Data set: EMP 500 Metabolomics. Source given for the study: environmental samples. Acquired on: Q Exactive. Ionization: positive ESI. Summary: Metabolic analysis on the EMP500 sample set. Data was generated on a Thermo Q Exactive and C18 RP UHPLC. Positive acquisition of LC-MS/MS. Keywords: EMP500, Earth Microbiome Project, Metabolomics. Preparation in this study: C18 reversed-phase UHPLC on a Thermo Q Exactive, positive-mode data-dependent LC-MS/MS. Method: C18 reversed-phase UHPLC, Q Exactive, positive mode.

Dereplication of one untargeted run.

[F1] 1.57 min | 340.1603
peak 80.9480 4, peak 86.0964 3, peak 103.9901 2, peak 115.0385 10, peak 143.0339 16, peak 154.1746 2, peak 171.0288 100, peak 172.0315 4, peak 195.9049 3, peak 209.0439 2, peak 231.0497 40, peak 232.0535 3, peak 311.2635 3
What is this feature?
No confident match or formula.

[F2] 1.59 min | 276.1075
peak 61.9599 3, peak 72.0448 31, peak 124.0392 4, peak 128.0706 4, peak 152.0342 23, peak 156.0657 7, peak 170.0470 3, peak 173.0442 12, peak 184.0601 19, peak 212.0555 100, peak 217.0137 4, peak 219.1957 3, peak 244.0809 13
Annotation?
Composition C11H18NO7+; not identified further.
Peak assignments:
- 72.0448 = C3H6NO+
- 124.0392 = C6H6NO2+
- 128.0706 = C6H10NO2+
- 156.0657 = C7H10NO3+
- 173.0442 = C7H9O5+
- 184.0601 = C8H10NO4+ loss of C3H8O3
- 212.0555 = C9H10NO5+ loss of C2H8O2
- 244.0809 = C10H14NO6+ loss of CH4O

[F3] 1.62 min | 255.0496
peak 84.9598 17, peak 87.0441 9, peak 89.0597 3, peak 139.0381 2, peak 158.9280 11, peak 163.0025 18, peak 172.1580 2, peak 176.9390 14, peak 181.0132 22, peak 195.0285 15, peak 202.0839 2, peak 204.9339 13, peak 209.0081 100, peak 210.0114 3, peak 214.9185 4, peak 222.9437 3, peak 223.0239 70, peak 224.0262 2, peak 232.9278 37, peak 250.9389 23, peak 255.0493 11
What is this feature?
Likely formula C11H10O7 ([M+H]+, ion C11H11O7+).
Peak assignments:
- 87.0441 = C4H7O2+
- 181.0132 = C8H5O5+ loss of C3H6O2
- 195.0285 = C9H7O5+ loss of C2H4O2
- 209.0081 = C9H5O6+ loss of C2H6O
- 223.0239 = C10H7O6+ loss of CH4O
- 255.0493 = C11H11O7+ (precursor)
Chance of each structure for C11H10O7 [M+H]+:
- COC(=O)c1cc(=O)c(O)cc(O)c1C(=O)OC (in silico) (0.09)
- COC(=O)C1=C(C(=O)OC)C(=O)C(OC)=CC1=O (0.06)
- trimethyl 5-oxocyclopenta-1,3-diene-1,2,4-tricarboxylate, COC(=O)C1=CC(C(=O)OC)=C(C(=O)OC)C1=O (0.04)
- none of these (0.81)

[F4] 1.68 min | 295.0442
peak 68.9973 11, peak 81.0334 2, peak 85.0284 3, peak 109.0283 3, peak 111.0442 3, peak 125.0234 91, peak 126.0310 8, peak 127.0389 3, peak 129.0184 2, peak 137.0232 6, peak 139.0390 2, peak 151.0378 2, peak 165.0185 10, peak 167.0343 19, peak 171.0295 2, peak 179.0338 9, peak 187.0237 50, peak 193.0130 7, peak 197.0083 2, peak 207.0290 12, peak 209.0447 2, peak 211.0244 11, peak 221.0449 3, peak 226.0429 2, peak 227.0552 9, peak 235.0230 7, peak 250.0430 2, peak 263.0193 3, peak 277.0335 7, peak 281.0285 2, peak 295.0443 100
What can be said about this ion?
Composition C13H11O8+; not identified further.
Peak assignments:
- 68.9973 = C3HO2+
- 125.0234 = C6H5O3+
- 137.0232 = C7H5O3+
- 165.0185 = C8H5O4+
- 167.0343 = C8H7O4+
- 179.0338 = C9H7O4+
- 187.0237 = C7H7O6+
- 193.0130 = C9H5O5+
- 207.0290 = C10H7O5+ loss of C3H4O3
- 211.0244 = C9H7O6+ loss of C4H4O2
- 235.0230 = C11H7O6+ loss of C2H4O2
- 277.0335 = C13H9O7+ loss of H2O
- 295.0443 = C13H11O8+ (precursor)

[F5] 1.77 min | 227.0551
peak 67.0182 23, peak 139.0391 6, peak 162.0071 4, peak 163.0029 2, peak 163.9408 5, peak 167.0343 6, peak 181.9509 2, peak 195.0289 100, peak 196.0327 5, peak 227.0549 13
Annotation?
Likely formula C10H10O6 ([M+H]+, ion C10H11O6+).
Peak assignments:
- 67.0182 = C4H3O+
- 139.0391 = C7H7O3+ loss of C3H4O3
- 167.0343 = C8H7O4+ loss of C2H4O2
- 195.0289 = C9H7O5+ loss of CH4O
- 227.0549 = C10H11O6+ (precursor)

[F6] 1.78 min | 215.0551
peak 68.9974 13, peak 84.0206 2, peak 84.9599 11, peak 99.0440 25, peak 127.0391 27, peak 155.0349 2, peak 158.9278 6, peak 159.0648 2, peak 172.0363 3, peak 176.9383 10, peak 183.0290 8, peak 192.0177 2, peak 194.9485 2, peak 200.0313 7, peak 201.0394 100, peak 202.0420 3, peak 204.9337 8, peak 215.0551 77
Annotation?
Likely formula C9H10O6 ([M+H]+, ion C9H11O6+).
Peak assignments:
- 68.9974 = C3HO2+
- 99.0440 = C5H7O2+
- 127.0391 = C6H7O3+ loss of C3H4O3
- 183.0290 = C8H7O5+ loss of CH4O
- 201.0394 = C8H9O6+ loss of CH2
- 215.0551 = C9H11O6+ (precursor)

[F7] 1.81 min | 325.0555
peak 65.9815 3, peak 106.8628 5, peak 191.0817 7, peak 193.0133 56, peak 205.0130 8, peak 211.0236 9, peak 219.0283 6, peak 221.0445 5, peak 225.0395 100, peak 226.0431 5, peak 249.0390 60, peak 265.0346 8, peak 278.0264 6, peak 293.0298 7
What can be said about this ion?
Composition C14H13O9+; not identified further.
Peak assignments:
- 193.0133 = C9H5O5+
- 211.0236 = C9H7O6+
- 219.0283 = C11H7O5+
- 221.0445 = C11H9O5+
- 225.0395 = C10H9O6+
- 249.0390 = C12H9O6+ loss of C2H4O3
- 265.0346 = C12H9O7+ loss of C2H4O2
- 293.0298 = C13H9O8+ loss of CH4O

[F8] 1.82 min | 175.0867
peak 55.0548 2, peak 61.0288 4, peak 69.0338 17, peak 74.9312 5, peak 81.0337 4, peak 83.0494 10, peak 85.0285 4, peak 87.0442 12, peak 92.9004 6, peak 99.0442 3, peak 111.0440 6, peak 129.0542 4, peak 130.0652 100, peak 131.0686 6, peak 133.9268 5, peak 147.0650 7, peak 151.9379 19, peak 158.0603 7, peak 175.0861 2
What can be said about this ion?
Likely formula C10H10N2O ([M+H]+, ion C10H11N2O+). Class: Indoles and derivatives.
Peak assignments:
- 69.0338 = C4H5O+
- 83.0494 = C5H7O+ loss of C5H4N2
- 130.0652 = C9H8N+ loss of CH3NO
- 158.0603 = C10H8NO+ loss of NH3
- 175.0861 = C10H11N2O+ (precursor)
Chance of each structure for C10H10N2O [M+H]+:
- indole-3-acetamide, NC(=O)Cc1c[nH]c2ccccc12 (0.30)
- N-(1H-indol-3-ylmethyl)formamide, O=CNCc1c[nH]c2ccccc12 (0.09)
- none of these (0.61)

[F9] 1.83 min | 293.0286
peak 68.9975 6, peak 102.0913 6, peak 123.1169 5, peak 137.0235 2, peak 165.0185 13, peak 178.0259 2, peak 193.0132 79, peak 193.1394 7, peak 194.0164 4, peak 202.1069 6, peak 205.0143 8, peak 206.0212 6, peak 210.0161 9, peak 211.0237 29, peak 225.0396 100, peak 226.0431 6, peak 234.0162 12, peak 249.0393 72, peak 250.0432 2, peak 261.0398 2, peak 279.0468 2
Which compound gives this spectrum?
Likely formula C13H8O8 ([M+H]+, ion C13H9O8+).
Peak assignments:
- 68.9975 = C3HO2+
- 165.0185 = C8H5O4+
- 193.0132 = C9H5O5+
- 211.0237 = C9H7O6+ loss of C4H2O2
- 234.0162 = C11H6O6+•
- 249.0393 = C12H9O6+ loss of CO2

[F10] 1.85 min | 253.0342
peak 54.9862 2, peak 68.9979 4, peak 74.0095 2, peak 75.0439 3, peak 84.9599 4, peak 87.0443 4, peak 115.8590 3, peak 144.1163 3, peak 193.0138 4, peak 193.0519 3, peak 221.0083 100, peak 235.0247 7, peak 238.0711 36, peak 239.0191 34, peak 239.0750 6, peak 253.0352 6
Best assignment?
Likely formula C11H8O7 ([M+H]+, ion C11H9O7+).
Peak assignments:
- 193.0138 = C9H5O5+ loss of C2H4O2
- 235.0247 = C11H7O6+ loss of H2O
- 239.0191 = C10H7O7+ loss of CH2
- 253.0352 = C11H9O7+ (precursor)
Chance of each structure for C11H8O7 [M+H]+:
- COC(=O)c1c(O)c(O)c(=O)cc2c1C(=O)OC2 (0.40)
- COC(=O)c1c(C(=O)O)oc2cc(O)c(O)cc12 (in silico) (0.03)
- none of these (0.57)

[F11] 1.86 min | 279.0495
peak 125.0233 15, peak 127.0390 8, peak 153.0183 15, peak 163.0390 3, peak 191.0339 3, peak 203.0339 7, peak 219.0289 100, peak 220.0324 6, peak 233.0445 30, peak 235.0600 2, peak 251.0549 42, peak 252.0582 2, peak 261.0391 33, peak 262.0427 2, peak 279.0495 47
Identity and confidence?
Composition C13H11O7+; not identified further.
Peak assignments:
- 125.0233 = C6H5O3+
- 127.0390 = C6H7O3+
- 153.0183 = C7H5O4+
- 203.0339 = C11H7O4+ loss of C2H4O3
- 219.0289 = C11H7O5+ loss of C2H4O2
- 233.0445 = C12H9O5+ loss of CH2O2
- 251.0549 = C12H11O6+ loss of CO
- 261.0391 = C13H9O6+ loss of H2O
- 279.0495 = C13H11O7+ (precursor)

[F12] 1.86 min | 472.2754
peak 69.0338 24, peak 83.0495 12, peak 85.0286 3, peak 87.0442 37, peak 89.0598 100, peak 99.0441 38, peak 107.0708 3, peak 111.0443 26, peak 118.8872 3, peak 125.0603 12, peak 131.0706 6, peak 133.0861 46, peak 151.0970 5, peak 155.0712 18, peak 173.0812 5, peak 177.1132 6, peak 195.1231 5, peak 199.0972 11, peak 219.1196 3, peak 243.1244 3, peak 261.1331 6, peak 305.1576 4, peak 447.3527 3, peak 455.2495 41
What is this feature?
Likely formula C20H38O11 ([M+NH4]+, ion C20H42NO11+).
Peak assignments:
- 69.0338 = C4H5O+
- 83.0495 = C5H7O+
- 87.0442 = C4H7O2+
- 89.0598 = C4H9O2+
- 99.0441 = C5H7O2+
- 111.0443 = C6H7O2+
- 125.0603 = C7H9O2+
- 131.0706 = C6H11O3+
- 133.0861 = C6H13O3+
- 151.0970 = C6H15O4+
- 155.0712 = C8H11O3+
- 173.0812 = C8H13O4+
- 195.1231 = C8H19O5+
- 199.0972 = C10H15O4+
- 455.2495 = C20H39O11+ loss of NH3
Chance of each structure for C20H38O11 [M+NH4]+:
- OCCOCCOCCOCCOC1COC2C(OCCOCCOCCO)COC12 (in silico) (0.12)
- OCCOCCOCCOCCOC=COC=COCCOCCOCCOCCO (in silico) (0.03)
- none of these (0.85)

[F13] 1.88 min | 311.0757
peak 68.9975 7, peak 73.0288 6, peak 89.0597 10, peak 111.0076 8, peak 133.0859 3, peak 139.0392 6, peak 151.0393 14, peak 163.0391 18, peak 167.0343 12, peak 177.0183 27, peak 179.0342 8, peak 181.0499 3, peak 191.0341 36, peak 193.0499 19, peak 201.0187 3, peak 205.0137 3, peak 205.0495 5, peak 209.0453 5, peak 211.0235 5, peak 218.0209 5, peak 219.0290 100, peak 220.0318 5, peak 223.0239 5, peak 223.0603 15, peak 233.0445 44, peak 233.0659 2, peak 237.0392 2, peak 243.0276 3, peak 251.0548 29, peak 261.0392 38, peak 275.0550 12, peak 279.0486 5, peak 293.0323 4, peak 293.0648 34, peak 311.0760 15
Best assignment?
Likely formula C14H14O8 ([M+H]+, ion C14H15O8+).
Peak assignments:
- 68.9975 = C3HO2+
- 73.0288 = C3H5O2+
- 89.0597 = C4H9O2+
- 111.0076 = C5H3O3+
- 139.0392 = C7H7O3+
- 151.0393 = C8H7O3+
- 163.0391 = C9H7O3+
- 167.0343 = C8H7O4+
- 177.0183 = C9H5O4+
- 179.0342 = C9H7O4+
- 191.0341 = C10H7O4+
- 193.0499 = C10H9O4+
- 205.0495 = C11H9O4+
- 209.0453 = C10H9O5+
- 211.0235 = C9H7O6+
- 219.0290 = C11H7O5+ loss of C3H8O3
- 223.0239 = C10H7O6+ loss of C4H8O2
- 223.0603 = C11H11O5+ loss of C3H4O3
- 233.0445 = C12H9O5+ loss of C2H6O3
- 251.0548 = C12H11O6+ loss of C2H4O2
- 261.0392 = C13H9O6+ loss of CH6O2
- 275.0550 = C14H11O6+ loss of 2 H2O
- 279.0486 = C13H11O7+ loss of CH4O
- 293.0648 = C14H13O7+ loss of H2O
- 311.0760 = C14H15O8+ (precursor)

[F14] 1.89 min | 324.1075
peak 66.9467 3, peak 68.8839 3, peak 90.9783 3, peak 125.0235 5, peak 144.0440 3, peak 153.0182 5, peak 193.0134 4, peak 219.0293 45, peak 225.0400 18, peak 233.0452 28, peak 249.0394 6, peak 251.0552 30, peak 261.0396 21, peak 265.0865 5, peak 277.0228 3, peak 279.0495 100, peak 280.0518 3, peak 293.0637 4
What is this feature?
Composition C15H18NO7+; not identified further.
Peak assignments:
- 125.0235 = C6H5O3+
- 153.0182 = C7H5O4+
- 193.0134 = C9H5O5+
- 219.0293 = C11H7O5+
- 225.0400 = C10H9O6+ loss of C5H9NO
- 233.0452 = C12H9O5+ loss of C3H9NO2
- 249.0394 = C12H9O6+ loss of C3H9NO
- 251.0552 = C12H11O6+ loss of C3H7NO
- 261.0396 = C13H9O6+ loss of C2H9NO
- 279.0495 = C13H11O7+ loss of C2H7N

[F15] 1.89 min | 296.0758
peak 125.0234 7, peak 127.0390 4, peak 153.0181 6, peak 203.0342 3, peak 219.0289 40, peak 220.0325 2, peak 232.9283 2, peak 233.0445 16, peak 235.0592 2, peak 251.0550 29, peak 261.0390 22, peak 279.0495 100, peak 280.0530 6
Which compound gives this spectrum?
Likely formula C13H10O7 ([M+NH4]+, ion C13H14NO7+).
Peak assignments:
- 125.0234 = C6H5O3+
- 153.0181 = C7H5O4+
- 219.0289 = C11H7O5+ loss of C2H7NO2
- 233.0445 = C12H9O5+ loss of CH5NO2
- 251.0550 = C12H11O6+ loss of CH3NO
- 261.0390 = C13H9O6+ loss of H2O + NH3
- 279.0495 = C13H11O7+ loss of NH3

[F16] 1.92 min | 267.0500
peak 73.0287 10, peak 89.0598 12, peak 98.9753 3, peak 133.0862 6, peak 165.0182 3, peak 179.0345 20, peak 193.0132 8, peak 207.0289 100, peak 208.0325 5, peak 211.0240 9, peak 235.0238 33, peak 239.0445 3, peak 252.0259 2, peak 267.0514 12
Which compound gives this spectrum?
Likely formula C12H10O7 ([M+H]+, ion C12H11O7+).
Peak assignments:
- 73.0287 = C3H5O2+
- 179.0345 = C9H7O4+ loss of C3H4O3
- 193.0132 = C9H5O5+ loss of C3H6O2
- 207.0289 = C10H7O5+ loss of C2H4O2
- 211.0240 = C9H7O6+ loss of C3H4O
- 235.0238 = C11H7O6+ loss of CH4O
- 267.0514 = C12H11O7+ (precursor)

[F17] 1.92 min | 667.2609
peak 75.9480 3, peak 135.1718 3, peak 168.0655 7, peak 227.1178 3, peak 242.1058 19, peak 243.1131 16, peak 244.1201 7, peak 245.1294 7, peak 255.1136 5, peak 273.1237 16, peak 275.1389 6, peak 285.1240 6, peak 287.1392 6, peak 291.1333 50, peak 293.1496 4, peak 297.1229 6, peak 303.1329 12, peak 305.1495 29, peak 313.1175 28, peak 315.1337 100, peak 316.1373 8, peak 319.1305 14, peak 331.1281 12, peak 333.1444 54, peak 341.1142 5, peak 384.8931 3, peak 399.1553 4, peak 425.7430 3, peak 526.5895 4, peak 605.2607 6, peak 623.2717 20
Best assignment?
Unknown.

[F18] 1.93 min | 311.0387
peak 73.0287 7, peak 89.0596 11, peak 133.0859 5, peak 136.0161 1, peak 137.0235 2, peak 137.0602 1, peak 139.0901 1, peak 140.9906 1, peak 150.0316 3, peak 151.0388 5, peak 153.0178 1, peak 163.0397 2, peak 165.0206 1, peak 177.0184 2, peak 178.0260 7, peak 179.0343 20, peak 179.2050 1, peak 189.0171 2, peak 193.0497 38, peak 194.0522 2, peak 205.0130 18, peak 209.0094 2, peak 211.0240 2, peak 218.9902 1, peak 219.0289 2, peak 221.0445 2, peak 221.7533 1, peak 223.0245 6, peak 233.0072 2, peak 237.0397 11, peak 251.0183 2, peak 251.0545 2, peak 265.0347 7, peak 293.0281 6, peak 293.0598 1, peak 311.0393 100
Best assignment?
Composition C13H11O9+; not identified further.
Peak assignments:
- 73.0287 = C3H5O2+
- 137.0235 = C7H5O3+
- 151.0388 = C8H7O3+
- 163.0397 = C9H7O3+
- 177.0184 = C9H5O4+
- 178.0260 = C9H6O4+•
- 179.0343 = C9H7O4+
- 193.0497 = C10H9O4+
- 211.0240 = C9H7O6+
- 219.0289 = C11H7O5+ loss of C2H4O4
- 221.0445 = C11H9O5+ loss of C2H2O4
- 223.0245 = C10H7O6+ loss of C3H4O3
- 237.0397 = C11H9O6+ loss of C2H2O3
- 251.0183 = C11H7O7+ loss of C2H4O2
- 265.0347 = C12H9O7+ loss of CH2O2
- 293.0281 = C13H9O8+ loss of H2O
- 311.0393 = C13H11O9+ (precursor)
